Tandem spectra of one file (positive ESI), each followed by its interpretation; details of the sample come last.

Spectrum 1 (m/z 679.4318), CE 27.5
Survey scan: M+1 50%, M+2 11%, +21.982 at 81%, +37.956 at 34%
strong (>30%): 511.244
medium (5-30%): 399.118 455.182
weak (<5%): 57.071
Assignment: Unknown. RT 12.2 min.

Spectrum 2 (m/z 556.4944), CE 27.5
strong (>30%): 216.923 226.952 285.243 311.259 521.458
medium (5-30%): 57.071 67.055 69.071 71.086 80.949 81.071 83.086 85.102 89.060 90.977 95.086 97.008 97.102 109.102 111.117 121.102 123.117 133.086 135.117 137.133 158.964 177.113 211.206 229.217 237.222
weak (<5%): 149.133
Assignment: Best ion formula, uncertain: C33H66NO5+. RT 10.5 min.
Assigned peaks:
  521.458 C33H61O4+ (loss of H2O + NH3)
  311.259 C19H35O3+
  285.243 C17H33O3+
  237.222 C16H29O+
  229.217 C14H29O2+
  211.206 C14H27O+
  149.133 C11H17+
  137.133 C10H17+
  135.117 C10H15+
  123.117 C9H15+
  121.102 C9H13+
  111.117 C8H15+
  109.102 C8H13+
  97.102 C7H13+
  95.086 C7H11+
  85.102 C6H13+
  83.086 C6H11+
  81.071 C6H9+
  71.086 C5H11+
  69.071 C5H9+
  67.055 C5H7+
  57.071 C4H9+

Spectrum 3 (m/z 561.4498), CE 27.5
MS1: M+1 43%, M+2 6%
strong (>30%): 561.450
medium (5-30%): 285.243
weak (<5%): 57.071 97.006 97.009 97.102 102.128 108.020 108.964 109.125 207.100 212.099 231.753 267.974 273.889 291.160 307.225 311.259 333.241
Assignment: Best ion formula, uncertain: C33H62NaO5+. RT 10.5 min.
Assigned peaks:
  561.450 precursor
  333.241 C19H34NaO3+
  311.259 C19H35O3+
  307.225 C17H32NaO3+
  285.243 C17H33O3+
  207.100 C10H16NaO3+
  97.102 C7H13+
  57.071 C4H9+

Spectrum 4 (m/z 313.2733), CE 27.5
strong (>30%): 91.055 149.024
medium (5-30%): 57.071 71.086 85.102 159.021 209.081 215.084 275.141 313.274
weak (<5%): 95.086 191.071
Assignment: Ion formula C19H37O3+; adduct and structure open. Possibly formed in the source. Estimated probability 1.00. RT 12.0 min.
Assigned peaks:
  313.274 precursor
  95.086 C7H11+
  91.055 C7H7+
  85.102 C6H13+
  71.086 C5H11+
  57.071 C4H9+

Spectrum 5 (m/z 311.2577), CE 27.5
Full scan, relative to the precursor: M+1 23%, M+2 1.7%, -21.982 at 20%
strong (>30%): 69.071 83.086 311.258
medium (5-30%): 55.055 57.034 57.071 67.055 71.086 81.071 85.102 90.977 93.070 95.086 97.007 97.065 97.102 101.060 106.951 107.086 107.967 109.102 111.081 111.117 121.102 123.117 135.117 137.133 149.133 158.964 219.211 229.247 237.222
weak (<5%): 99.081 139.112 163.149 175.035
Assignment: Ion formula C19H35O3+; adduct and structure open. Estimated probability 1.00. RT 12.0 min.
Assigned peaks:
  311.258 precursor
  237.222 C16H29O+ (loss of C3H6O2)
  219.211 C16H27+ (loss of C3H8O3)
  163.149 C12H19+ (loss of C7H16O3)
  149.133 C11H17+ (loss of C8H18O3)
  139.112 C9H15O+ (loss of C10H20O2)
  137.133 C10H17+ (loss of C9H18O3)
  135.117 C10H15+ (loss of C9H20O3)
  123.117 C9H15+ (loss of C10H20O3)
  121.102 C9H13+ (loss of C10H22O3)
  111.117 C8H15+
  111.081 C7H11O+
  109.102 C8H13+
  107.086 C8H11+
  101.060 C5H9O2+
  99.081 C6H11O+
  97.102 C7H13+
  97.065 C6H9O+
  95.086 C7H11+
  93.070 C7H9+
  85.102 C6H13+
  83.086 C6H11+
  81.071 C6H9+
  71.086 C5H11+
  69.071 C5H9+
  67.055 C5H7+
  57.071 C4H9+
  57.034 C3H5O+
  55.055 C4H7+

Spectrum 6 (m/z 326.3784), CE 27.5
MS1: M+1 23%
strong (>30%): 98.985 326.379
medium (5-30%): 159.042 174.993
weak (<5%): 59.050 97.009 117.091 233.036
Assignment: Unknown. RT 11.3 min.

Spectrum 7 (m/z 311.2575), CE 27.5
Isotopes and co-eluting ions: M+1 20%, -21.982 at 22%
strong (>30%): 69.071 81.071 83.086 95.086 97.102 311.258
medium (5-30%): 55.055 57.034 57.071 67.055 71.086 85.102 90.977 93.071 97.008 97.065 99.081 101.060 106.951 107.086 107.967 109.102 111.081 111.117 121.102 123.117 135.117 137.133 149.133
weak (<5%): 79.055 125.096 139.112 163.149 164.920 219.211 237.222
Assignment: Ion formula C19H35O3+; adduct and structure open. Possibly formed in the source. Estimated probability 1.00. RT 10.5 min.
Assigned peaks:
  311.258 precursor
  237.222 C16H29O+ (loss of C3H6O2)
  219.211 C16H27+ (loss of C3H8O3)
  163.149 C12H19+ (loss of C7H16O3)
  149.133 C11H17+ (loss of C8H18O3)
  139.112 C9H15O+ (loss of C10H20O2)
  137.133 C10H17+ (loss of C9H18O3)
  135.117 C10H15+ (loss of C9H20O3)
  125.096 C8H13O+ (loss of C11H22O2)
  123.117 C9H15+ (loss of C10H20O3)
  121.102 C9H13+ (loss of C10H22O3)
  111.117 C8H15+
  111.081 C7H11O+
  109.102 C8H13+
  107.086 C8H11+
  101.060 C5H9O2+
  99.081 C6H11O+
  97.102 C7H13+
  97.065 C6H9O+
  95.086 C7H11+
  93.071 C7H9+
  85.102 C6H13+
  83.086 C6H11+
  81.071 C6H9+
  79.055 C6H7+
  71.086 C5H11+
  69.071 C5H9+
  67.055 C5H7+
  57.071 C4H9+
  57.034 C3H5O+
  55.055 C4H7+

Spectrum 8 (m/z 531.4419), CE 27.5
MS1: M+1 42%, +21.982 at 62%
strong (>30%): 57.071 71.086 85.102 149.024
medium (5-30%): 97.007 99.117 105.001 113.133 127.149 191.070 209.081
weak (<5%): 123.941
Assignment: Best ion formula, uncertain: C34H59O4+. Estimated probability 0.81. RT 10.3 min.
Assigned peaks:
  209.081 C11H13O4+
  191.070 C11H11O3+
  149.024 C8H5O3+
  127.149 C9H19+
  113.133 C8H17+
  99.117 C7H15+
  85.102 C6H13+
  71.086 C5H11+
  57.071 C4H9+

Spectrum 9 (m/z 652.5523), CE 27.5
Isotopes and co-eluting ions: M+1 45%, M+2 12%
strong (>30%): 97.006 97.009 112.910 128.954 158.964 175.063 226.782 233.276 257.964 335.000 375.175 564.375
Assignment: No confident match or formula. RT 11.3 min.

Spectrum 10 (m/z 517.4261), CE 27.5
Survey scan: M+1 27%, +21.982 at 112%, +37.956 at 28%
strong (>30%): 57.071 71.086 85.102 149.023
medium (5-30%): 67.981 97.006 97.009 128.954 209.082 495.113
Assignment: Best ion formula, uncertain: C33H57O4+. Estimated probability 0.66. RT 9.8 min.
Assigned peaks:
  209.082 C11H13O4+
  149.023 C8H5O3+
  85.102 C6H13+
  71.086 C5H11+
  57.071 C4H9+

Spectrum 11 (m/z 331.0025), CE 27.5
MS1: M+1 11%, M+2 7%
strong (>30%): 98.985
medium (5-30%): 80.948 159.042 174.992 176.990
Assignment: No confident match or formula. RT 10.1 min.

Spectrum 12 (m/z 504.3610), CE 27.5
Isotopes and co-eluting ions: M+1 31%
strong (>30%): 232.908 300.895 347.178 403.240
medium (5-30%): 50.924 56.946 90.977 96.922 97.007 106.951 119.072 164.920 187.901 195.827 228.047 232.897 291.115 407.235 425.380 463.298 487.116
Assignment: Not annotated. RT 8.2 min.

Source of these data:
Organism or sample type: Homo sapiens
Mass spectrometer: Thermo Q Exactive Orbitrap
Preparation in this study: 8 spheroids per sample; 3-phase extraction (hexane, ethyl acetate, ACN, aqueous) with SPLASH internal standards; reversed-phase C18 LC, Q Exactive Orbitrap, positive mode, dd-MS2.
Run details: extract: hexane phase; strain: TERT-hWA; treatment: adipogenic differentiation cocktail; material: Adipocyte spheroids; method: hexane phase; reversed phase C18; positive mode; time: day 12
Project: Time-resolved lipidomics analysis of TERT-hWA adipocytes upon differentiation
